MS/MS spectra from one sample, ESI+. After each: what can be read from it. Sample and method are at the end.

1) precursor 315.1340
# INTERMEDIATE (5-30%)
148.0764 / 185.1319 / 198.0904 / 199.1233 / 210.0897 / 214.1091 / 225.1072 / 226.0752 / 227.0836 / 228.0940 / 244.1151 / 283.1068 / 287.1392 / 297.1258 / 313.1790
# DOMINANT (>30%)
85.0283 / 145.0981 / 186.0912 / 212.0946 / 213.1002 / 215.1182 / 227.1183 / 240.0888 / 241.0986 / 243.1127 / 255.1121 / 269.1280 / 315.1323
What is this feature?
Fragment formulas: 269.1280 C16H17N2O2+, 255.1121 C15H15N2O2+, 243.1127 C14H15N2O2+, 241.0986 C14H13N2O2+, 186.0912 C12H12NO+, 85.0283 C4H5O2+. The ion is C17H19N2O4+. tR 2.4 min.

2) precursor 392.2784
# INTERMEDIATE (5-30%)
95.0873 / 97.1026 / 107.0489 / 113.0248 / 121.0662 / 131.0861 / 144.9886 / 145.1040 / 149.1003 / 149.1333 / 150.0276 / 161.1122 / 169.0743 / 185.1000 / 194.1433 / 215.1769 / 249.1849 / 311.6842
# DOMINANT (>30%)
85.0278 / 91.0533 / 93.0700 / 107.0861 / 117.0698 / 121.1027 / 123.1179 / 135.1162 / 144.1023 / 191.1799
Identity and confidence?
The ion is C21H39NNaO4+. Another ion of the same compound would help confirm this. tR 3.0 min.

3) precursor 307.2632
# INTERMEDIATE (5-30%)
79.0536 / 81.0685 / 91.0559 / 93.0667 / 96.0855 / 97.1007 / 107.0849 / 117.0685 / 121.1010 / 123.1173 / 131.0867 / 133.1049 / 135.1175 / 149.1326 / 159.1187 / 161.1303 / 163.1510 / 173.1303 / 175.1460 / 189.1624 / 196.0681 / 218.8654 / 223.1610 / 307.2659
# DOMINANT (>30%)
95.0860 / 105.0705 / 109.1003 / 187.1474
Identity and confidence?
The ion is C20H35O2+. tR 5.9 min.

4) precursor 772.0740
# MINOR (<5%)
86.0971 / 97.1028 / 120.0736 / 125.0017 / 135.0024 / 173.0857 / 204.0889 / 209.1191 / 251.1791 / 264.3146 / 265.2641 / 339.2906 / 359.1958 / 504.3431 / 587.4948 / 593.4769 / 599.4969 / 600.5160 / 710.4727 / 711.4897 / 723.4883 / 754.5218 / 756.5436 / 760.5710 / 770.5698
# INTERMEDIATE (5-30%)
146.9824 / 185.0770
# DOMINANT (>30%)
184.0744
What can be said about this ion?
No confident match or formula. tR 5.6 min.

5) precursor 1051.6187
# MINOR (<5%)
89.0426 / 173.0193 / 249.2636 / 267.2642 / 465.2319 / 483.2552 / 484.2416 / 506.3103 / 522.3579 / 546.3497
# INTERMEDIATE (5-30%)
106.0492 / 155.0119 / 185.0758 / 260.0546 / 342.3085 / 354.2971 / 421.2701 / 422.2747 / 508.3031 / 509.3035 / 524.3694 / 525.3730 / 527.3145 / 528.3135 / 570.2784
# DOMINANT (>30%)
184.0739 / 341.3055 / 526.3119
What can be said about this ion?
The ion is C48H97N2O18P2+. Class: Glycerophospholipids. tR 4.2 min.

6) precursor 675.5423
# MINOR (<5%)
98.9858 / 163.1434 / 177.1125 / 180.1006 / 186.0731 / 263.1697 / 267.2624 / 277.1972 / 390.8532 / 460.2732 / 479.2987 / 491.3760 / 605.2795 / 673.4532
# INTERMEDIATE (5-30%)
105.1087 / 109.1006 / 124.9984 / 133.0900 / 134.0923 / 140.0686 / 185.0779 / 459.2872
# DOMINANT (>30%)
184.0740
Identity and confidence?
Lipid: SM 32:1;O2 (C37H75N2O6P, [M+H]+). tR 5.3 min.

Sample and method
Sample origin: Mus musculus
Acquired on: impact
Material: feces
Genotype: ApoE knockout
Dataset: ApoE-Knockout Mice Hypoxia Antibiotics
